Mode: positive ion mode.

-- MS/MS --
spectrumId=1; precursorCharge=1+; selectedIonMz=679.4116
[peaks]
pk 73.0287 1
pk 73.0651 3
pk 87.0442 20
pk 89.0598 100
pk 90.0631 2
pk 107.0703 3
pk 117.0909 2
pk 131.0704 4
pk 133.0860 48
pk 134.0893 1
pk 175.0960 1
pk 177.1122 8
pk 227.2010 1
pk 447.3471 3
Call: Ion formula C30H63O16+; adduct and structure open. (p = 0.98). It comes off at 8.6 min.
Peaks: 87.0442 C4H7O2+; 89.0598 C4H9O2+; 131.0704 C6H11O3+

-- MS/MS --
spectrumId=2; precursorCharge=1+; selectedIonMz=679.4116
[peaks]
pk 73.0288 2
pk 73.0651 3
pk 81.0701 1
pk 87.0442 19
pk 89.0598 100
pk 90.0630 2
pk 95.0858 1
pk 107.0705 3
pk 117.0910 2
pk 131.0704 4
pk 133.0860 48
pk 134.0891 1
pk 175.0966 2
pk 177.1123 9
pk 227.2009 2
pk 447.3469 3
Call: Ion formula C30H63O16+; adduct and structure open. Class: Organooxygen compounds. (p = 0.98). It comes off at 7.3 min.
Peaks: 87.0442 C4H7O2+; 89.0598 C4H9O2+

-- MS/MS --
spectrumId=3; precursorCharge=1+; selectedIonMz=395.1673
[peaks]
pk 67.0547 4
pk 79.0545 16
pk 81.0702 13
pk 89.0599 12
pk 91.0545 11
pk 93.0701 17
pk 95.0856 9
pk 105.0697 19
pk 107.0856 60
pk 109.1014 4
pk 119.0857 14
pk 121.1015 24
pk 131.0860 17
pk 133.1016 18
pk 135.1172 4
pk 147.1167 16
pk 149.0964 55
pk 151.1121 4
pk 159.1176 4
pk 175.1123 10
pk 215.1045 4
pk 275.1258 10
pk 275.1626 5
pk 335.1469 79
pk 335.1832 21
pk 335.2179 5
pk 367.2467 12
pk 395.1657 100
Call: Likely formula C18H28O8 ([M+Na]+, ion C18H28NaO8+). (p = 0.99). It comes off at 5.5 min.
Peaks: 67.0547 C5H7+; 79.0545 C6H7+; 81.0702 C6H9+; 89.0599 C4H9O2+; 91.0545 C7H7+; 93.0701 C7H9+; 95.0856 C7H11+; 105.0697 C8H9+; 107.0856 C8H11+; 109.1014 C8H13+; 119.0857 C9H11+; 121.1015 C9H13+; 131.0860 C10H11+; 135.1172 C10H15+; 147.1167 C11H15+; 149.0964 C10H13O+; 151.1121 C10H15O+; 159.1176 C12H15+; 175.1123 C12H15O+; 215.1045 C12H16NaO2+; 275.1258 C14H20NaO4+; 275.1626 C15H24NaO3+; 335.1469 C16H24NaO6+ (loss of C2H4O2); 395.1657 C18H28NaO8+ precursor

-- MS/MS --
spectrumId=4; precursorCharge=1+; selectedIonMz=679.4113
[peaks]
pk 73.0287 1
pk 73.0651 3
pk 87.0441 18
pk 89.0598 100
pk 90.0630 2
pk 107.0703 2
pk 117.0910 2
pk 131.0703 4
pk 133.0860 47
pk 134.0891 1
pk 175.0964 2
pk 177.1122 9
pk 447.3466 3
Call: Ion formula C30H63O16+; adduct and structure open. (p = 0.98). It comes off at 8.0 min.
Peaks: 87.0441 C4H7O2+; 89.0598 C4H9O2+; 131.0703 C6H11O3+

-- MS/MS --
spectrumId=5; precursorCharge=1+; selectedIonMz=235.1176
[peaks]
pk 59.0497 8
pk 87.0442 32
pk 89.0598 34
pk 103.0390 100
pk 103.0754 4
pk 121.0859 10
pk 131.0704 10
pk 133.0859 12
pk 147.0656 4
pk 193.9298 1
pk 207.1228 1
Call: Likely formula C10H18O6 ([M+H]+, ion C10H19O6+). (p = 0.72). It comes off at 2.2 min.
Peaks: 59.0497 C3H7O+; 87.0442 C4H7O2+; 89.0598 C4H9O2+; 103.0390 C4H7O3+; 121.0859 C5H13O3+; 131.0704 C6H11O3+
Chance of each structure: O=C1COCCOCCOCCOCCO1 as [M+H]+ (in silico) (12%); O=C(CO)OCCOCCOCCOCCO as [M+H-H2O]+ (5%); something else (83%)

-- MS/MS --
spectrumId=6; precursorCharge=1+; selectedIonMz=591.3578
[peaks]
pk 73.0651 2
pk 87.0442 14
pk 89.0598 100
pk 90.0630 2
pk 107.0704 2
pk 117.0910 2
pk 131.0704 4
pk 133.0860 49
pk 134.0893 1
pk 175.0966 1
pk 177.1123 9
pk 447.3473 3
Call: [M+H]+ of HO-PEG13-OH (C26H54O14); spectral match. C(COCCOCCOCCOCCO)OCCOCCOCCOCCOCCOCCOCCOCCO No standard was run, so an isomer is possible. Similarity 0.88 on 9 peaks. It comes off at 8.7 min.
Peaks: 87.0442 C4H7O2+; 89.0598 C4H9O2+; 117.0910 C6H13O2+; 131.0704 C6H11O3+; 175.0966 C8H15O4+

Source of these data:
Organism: Homo sapiens
Instrument: Q Exactive
Preparation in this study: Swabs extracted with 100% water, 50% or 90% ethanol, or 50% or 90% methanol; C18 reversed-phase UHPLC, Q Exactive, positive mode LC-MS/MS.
Swab type: S1
Material: feces
Method: C18 RP-UHPLC Q Exactive positive
Extract: 90% ethanol
Study: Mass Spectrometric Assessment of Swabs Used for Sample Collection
